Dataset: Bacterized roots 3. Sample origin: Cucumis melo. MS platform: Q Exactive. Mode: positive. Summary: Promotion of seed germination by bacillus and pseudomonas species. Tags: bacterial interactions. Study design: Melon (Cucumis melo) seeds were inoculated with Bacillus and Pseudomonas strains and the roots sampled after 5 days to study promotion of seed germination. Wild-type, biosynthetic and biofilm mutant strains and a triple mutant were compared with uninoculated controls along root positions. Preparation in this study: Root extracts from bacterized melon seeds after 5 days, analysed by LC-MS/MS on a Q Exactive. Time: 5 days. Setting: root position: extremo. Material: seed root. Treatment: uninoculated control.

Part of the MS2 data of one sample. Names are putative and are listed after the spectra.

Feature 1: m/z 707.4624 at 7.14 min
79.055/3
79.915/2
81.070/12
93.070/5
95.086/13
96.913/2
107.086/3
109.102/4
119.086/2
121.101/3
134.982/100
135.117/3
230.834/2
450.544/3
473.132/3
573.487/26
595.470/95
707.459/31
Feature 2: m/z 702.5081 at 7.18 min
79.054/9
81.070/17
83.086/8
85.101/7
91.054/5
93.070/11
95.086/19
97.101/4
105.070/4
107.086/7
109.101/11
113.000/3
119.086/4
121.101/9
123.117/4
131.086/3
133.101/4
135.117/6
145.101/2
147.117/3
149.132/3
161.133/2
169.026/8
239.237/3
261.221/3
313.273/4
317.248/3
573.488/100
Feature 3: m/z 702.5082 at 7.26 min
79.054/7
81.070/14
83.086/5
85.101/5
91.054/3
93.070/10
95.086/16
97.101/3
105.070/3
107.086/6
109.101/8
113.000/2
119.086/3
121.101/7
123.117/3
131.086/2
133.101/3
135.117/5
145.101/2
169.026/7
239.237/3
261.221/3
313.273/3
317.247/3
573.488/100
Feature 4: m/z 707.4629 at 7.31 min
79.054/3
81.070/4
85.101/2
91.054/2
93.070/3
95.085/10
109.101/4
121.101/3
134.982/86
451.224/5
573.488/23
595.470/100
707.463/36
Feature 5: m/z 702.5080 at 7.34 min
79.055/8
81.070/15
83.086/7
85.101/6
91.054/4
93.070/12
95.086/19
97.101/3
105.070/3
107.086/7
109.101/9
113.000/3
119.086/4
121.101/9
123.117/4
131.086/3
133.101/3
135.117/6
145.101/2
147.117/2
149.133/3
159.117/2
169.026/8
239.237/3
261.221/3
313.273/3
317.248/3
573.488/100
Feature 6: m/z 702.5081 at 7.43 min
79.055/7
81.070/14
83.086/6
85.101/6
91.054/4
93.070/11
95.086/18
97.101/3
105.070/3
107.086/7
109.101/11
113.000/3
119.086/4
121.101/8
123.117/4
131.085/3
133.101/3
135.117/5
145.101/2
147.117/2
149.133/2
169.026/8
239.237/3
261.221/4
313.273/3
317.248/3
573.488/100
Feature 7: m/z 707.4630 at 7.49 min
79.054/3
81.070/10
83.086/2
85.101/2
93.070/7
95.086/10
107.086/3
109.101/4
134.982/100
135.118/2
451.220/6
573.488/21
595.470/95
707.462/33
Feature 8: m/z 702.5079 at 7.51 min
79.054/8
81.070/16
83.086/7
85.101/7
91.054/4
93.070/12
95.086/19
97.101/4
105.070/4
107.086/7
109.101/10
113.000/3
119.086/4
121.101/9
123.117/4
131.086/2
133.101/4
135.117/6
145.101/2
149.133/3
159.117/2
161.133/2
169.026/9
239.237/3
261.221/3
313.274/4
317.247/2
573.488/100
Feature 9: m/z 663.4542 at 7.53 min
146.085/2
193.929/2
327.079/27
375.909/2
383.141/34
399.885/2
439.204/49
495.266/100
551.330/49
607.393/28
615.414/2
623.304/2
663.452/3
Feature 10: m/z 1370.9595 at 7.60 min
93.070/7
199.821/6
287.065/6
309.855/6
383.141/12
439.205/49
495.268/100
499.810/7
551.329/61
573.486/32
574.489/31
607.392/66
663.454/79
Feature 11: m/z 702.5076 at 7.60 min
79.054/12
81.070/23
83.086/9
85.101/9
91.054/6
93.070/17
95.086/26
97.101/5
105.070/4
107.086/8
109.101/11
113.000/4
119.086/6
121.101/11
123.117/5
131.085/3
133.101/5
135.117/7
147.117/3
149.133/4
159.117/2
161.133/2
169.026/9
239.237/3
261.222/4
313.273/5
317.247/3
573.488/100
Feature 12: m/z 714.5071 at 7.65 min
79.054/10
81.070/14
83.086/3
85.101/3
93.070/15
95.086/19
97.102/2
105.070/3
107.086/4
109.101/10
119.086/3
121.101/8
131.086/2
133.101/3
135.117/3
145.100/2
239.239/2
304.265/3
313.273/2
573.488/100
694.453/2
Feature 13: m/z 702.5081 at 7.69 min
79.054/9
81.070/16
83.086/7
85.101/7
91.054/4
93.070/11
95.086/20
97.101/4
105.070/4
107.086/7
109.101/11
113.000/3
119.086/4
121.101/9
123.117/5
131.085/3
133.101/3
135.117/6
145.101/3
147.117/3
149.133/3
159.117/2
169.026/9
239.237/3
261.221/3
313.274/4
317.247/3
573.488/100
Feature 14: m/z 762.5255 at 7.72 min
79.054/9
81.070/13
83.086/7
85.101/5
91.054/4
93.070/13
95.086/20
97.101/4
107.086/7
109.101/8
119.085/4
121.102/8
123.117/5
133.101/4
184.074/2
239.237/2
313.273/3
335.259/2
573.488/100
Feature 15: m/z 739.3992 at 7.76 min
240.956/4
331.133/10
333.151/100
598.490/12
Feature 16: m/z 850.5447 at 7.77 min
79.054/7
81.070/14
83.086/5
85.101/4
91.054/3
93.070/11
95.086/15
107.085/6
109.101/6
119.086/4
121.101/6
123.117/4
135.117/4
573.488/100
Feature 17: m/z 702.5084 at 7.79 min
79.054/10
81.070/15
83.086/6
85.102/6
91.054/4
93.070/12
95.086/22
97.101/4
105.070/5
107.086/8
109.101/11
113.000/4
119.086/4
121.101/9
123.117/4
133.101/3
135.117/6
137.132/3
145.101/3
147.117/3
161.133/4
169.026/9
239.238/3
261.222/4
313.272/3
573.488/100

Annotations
1 (707.4624): Ion C38H69NaO8P+, likely [M+Na]+ of C38H69O8P; structure open.
Annotated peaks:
- 81.070 C6H9+
- 93.070 C7H9+
- 95.086 C7H11+
- 134.982 CH5NaO4P+
- 707.459 C38H69NaO8P+ (precursor)
Chance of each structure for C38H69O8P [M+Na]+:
- CCC=CCC=CCC=CCCCCCCCC(=O)OC(COC(=O)CCCCCCCCCCCCCCC)COP(=O)(O)OC: 30%
- CCC=CCC=CCC=CCCCCCCCC(=O)OCC(COP(=O)(O)OC)OC(=O)CCCCCCCCCCCCCCC (in silico): 4%
- CCCCC=CCC=CCCCCCCCC(=O)OC(COC(=O)CCCCCCCC=CCCCCCCC)COP(=O)(O)OC: 3%
- not listed: 63%
2 (702.5081): Ion formula C38H73NO8P+; adduct and structure open. Likely class: Glycerophospholipids.
Annotated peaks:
- 79.054 C6H7+
- 81.070 C6H9+
- 83.086 C6H11+
- 85.101 C6H13+
- 91.054 C7H7+
- 93.070 C7H9+
- 95.086 C7H11+
- 97.101 C7H13+
- 105.070 C8H9+
- 107.086 C8H11+
- 109.101 C8H13+
- 121.101 C9H13+
- 123.117 C9H15+
- 135.117 C10H15+
- 169.026 C4H10O5P+
- 573.488 C37H65O4+
3 (702.5082): Ion formula C38H73NO8P+; adduct and structure open.
Annotated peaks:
- 79.054 C6H7+
- 81.070 C6H9+
- 83.086 C6H11+
- 85.101 C6H13+
- 93.070 C7H9+
- 95.086 C7H11+
- 107.086 C8H11+
- 109.101 C8H13+
- 121.101 C9H13+
- 135.117 C10H15+
- 169.026 C4H10O5P+
- 573.488 C37H65O4+
4 (707.4629): Ion C38H69NaO8P+, likely [M+Na]+ of C38H69O8P; structure open.
Annotated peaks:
- 95.085 C7H11+
- 109.101 C8H13+
- 134.982 CH5NaO4P+
- 451.224 C22H37NaO6P+
- 707.463 C38H69NaO8P+ (precursor)
Chance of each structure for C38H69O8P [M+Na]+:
- CCC=CCC=CCC=CCCCCCCCC(=O)OC(COC(=O)CCCCCCCCCCCCCCC)COP(=O)(O)OC: 30%
- CCC=CCC=CCC=CCCCCCCCC(=O)OCC(COP(=O)(O)OC)OC(=O)CCCCCCCCCCCCCCC (in silico): 4%
- CCCCC=CCC=CCCCCCCCC(=O)OC(COC(=O)CCCCCCCC=CCCCCCCC)COP(=O)(O)OC: 3%
- not listed: 63%
5 (702.5080): Ion formula C38H73NO8P+; adduct and structure open.
Annotated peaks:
- 79.055 C6H7+
- 81.070 C6H9+
- 83.086 C6H11+
- 85.101 C6H13+
- 93.070 C7H9+
- 95.086 C7H11+
- 107.086 C8H11+
- 109.101 C8H13+
- 121.101 C9H13+
- 135.117 C10H15+
- 169.026 C4H10O5P+
- 573.488 C37H65O4+
6 (702.5081): Ion formula C38H73NO8P+; adduct and structure open. Likely class: Glycerophospholipids.
Annotated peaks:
- 79.055 C6H7+
- 81.070 C6H9+
- 83.086 C6H11+
- 85.101 C6H13+
- 91.054 C7H7+
- 93.070 C7H9+
- 95.086 C7H11+
- 107.086 C8H11+
- 109.101 C8H13+
- 121.101 C9H13+
- 135.117 C10H15+
- 169.026 C4H10O5P+
- 573.488 C37H65O4+
7 (707.4630): Ion C38H69NaO8P+, likely [M+Na]+ of C38H69O8P; structure open. Likely class: Glycerophospholipids.
Annotated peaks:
- 81.070 C6H9+
- 93.070 C7H9+
- 95.086 C7H11+
- 134.982 CH5NaO4P+
- 707.462 C38H69NaO8P+ (precursor)
Chance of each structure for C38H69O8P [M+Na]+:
- CCC=CCC=CCC=CCCCCCCCC(=O)OC(COC(=O)CCCCCCCCCCCCCCC)COP(=O)(O)OC: 30%
- CCC=CCC=CCC=CCCCCCCCC(=O)OCC(COP(=O)(O)OC)OC(=O)CCCCCCCCCCCCCCC (in silico): 4%
- CCCCC=CCC=CCCCCCCCC(=O)OC(COC(=O)CCCCCCCC=CCCCCCCC)COP(=O)(O)OC: 3%
- not listed: 63%
8 (702.5079): Ion formula C38H73NO8P+; adduct and structure open. Likely class: Glycerophospholipids.
Annotated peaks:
- 79.054 C6H7+
- 81.070 C6H9+
- 83.086 C6H11+
- 85.101 C6H13+
- 91.054 C7H7+
- 93.070 C7H9+
- 95.086 C7H11+
- 107.086 C8H11+
- 109.101 C8H13+
- 119.086 C9H11+
- 121.101 C9H13+
- 123.117 C9H15+
- 135.117 C10H15+
- 169.026 C4H10O5P+
- 573.488 C37H65O4+
9 (663.4542): [M+H]+ of Tris(2,4-di-tert-butylphenyl)phosphate (C42H63O4P); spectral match. CC(C)(C)c1ccc(OP(=O)(Oc2ccc(C(C)(C)C)cc2C(C)(C)C)Oc2ccc(C(C)(C)C)cc2C(C)(C)C)c(C(C)(C)C)c1 Co-elutes with 10, which gives this ion as a fragment: possibly formed in the source.
Annotated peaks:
- 383.141 C22H24O4P+
- 439.204 C26H32O4P+
- 495.266 C30H40O4P+
- 551.330 C34H48O4P+
- 607.393 C38H56O4P+
- 663.452 C42H64O4P+ (precursor)
10 (1370.9595): Unassigned.
11 (702.5076): Ion formula C38H73NO8P+; adduct and structure open.
Annotated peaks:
- 79.054 C6H7+
- 81.070 C6H9+
- 83.086 C6H11+
- 85.101 C6H13+
- 91.054 C7H7+
- 93.070 C7H9+
- 95.086 C7H11+
- 97.101 C7H13+
- 105.070 C8H9+
- 107.086 C8H11+
- 109.101 C8H13+
- 113.000 CH6O4P+
- 119.086 C9H11+
- 121.101 C9H13+
- 123.117 C9H15+
- 133.101 C10H13+
- 135.117 C10H15+
- 169.026 C4H10O5P+
- 261.222 C18H29O+
- 313.273 C19H37O3+
- 573.488 C37H65O4+
12 (714.5071): Fragments are those of a phosphatidylethanolamine. Mass fits PE 34:3, C39H72NO8P, as [M+H]+. Sum composition; the individual chains are not resolved.
Annotated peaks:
- 79.054 C6H7+
- 81.070 C6H9+
- 93.070 C7H9+
- 95.086 C7H11+
- 109.101 C8H13+
- 121.101 C9H13+
- 573.488 C37H65O4+
13 (702.5081): Ion formula C38H73NO8P+; adduct and structure open.
Annotated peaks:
- 79.054 C6H7+
- 81.070 C6H9+
- 83.086 C6H11+
- 85.101 C6H13+
- 91.054 C7H7+
- 93.070 C7H9+
- 95.086 C7H11+
- 97.101 C7H13+
- 107.086 C8H11+
- 109.101 C8H13+
- 119.086 C9H11+
- 121.101 C9H13+
- 123.117 C9H15+
- 135.117 C10H15+
- 169.026 C4H10O5P+
- 573.488 C37H65O4+
14 (762.5255): phosphatidylglycerol (or its isomer BMP); PG 34:3; C40H73O10P; [M+NH4]+.
Annotated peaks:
- 79.054 C6H7+
- 81.070 C6H9+
- 83.086 C6H11+
- 85.101 C6H13+
- 91.054 C7H7+
- 93.070 C7H9+
- 95.086 C7H11+
- 97.101 C7H13+
- 107.086 C8H11+
- 109.101 C8H13+
- 121.102 C9H13+
- 123.117 C9H15+
- 573.488 C37H65O4+
15 (739.3992): Not annotated.
16 (850.5447): phosphatidylinositol; PI 34:3; C43H77O13P; [M+NH4]+.
Annotated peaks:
- 79.054 C6H7+
- 81.070 C6H9+
- 83.086 C6H11+
- 93.070 C7H9+
- 95.086 C7H11+
- 107.085 C8H11+
- 109.101 C8H13+
- 121.101 C9H13+
- 573.488 C37H65O4+
17 (702.5084): Ion formula C38H73NO8P+; adduct and structure open. Likely class: Glycerophospholipids.
Annotated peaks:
- 79.054 C6H7+
- 81.070 C6H9+
- 83.086 C6H11+
- 85.102 C6H13+
- 93.070 C7H9+
- 95.086 C7H11+
- 105.070 C8H9+
- 107.086 C8H11+
- 109.101 C8H13+
- 121.101 C9H13+
- 135.117 C10H15+
- 169.026 C4H10O5P+
- 573.488 C37H65O4+
